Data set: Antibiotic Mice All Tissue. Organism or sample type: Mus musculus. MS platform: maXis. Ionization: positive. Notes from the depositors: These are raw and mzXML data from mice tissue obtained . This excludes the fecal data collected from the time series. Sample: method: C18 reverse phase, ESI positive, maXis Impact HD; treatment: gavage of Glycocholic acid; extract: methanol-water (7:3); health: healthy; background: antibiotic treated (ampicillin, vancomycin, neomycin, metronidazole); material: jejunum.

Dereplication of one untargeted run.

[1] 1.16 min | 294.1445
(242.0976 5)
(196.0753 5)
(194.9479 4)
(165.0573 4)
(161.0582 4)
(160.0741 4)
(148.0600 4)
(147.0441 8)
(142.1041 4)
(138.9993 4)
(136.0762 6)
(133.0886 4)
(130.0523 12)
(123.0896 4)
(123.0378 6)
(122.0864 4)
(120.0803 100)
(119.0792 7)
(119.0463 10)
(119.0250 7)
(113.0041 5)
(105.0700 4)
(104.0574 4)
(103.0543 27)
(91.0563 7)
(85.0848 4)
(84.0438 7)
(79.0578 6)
C14H20N3O4+; most likely C14H19N3O4 as [M+H]+. No structure assigned. Likely class: Carboxylic acids and derivatives.
Ranked candidates for C14H19N3O4 [M+H]+: Phe-Gln, NC(=O)CCC(NC(=O)C(N)Cc1ccccc1)C(=O)O, p=0.22; Phe-Gly-Ala, CC(NC(=O)CNC(=O)C(N)Cc1ccccc1)C(=O)O, p=0.14; Ala-Phe-Gly, CC(N)C(=O)NC(Cc1ccccc1)C(=O)NCC(=O)O, p=0.05; none of these, p=0.59
Peak assignments: 84.0438 C4H6NO+; 103.0543 C8H7+ (C6H13N3O4 lost); 105.0700 C8H9+ (C6H11N3O4 lost); 119.0463 C3H7N2O3+ (C11H13NO lost); 120.0803 C8H10N+ (C6H10N2O4 lost); 136.0762 C8H10NO+ (C6H10N2O3 lost); 147.0441 C9H7O2+ (C5H13N3O2 lost); 148.0600 C5H10NO4+ (C9H10N2 lost); 196.0753 C13H10NO+ (CH10N2O3 lost)

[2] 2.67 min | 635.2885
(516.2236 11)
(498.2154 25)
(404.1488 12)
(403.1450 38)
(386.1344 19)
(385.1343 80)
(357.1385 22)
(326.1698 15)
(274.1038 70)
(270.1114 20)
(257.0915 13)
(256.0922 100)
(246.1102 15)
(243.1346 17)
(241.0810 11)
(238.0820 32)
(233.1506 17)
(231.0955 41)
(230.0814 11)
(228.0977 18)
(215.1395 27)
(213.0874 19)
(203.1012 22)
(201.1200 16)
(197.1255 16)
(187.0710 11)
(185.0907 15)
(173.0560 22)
C25H43N6O13+; most likely C25H42N6O13 as [M+H]+. No structure assigned. Likely class: Polypeptides.
Peak assignments: 197.1255 C5H17N4O4+; 215.1395 C10H19N2O3+; 228.0977 C9H14N3O4+; 230.0814 C13H12NO3+; 238.0820 C10H12N3O4+; 256.0922 C10H14N3O5+; 257.0915 C14H13N2O3+; 274.1038 C10H16N3O6+; 386.1344 C14H20N5O8+

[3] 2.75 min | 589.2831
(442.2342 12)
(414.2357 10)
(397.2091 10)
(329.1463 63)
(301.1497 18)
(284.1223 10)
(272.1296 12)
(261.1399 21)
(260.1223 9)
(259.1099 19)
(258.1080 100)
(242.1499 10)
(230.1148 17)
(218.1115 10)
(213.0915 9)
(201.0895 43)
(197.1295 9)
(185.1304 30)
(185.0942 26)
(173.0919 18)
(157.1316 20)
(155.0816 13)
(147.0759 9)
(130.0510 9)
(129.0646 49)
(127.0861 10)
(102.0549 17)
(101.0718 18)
C24H41N6O11+; most likely C24H40N6O11 as [M+H]+. No structure assigned.
Peak assignments: 101.0718 C4H9N2O+; 102.0549 C4H8NO2+; 127.0861 C6H11N2O+; 130.0510 C5H8NO3+; 147.0759 C5H11N2O3+; 155.0816 C7H11N2O2+; 173.0919 C7H13N2O3+; 197.1295 C10H17N2O2+; 242.1499 C11H20N3O3+; 258.1080 C10H16N3O5+; 261.1399 C18H17N2+; 272.1296 C16H18NO3+
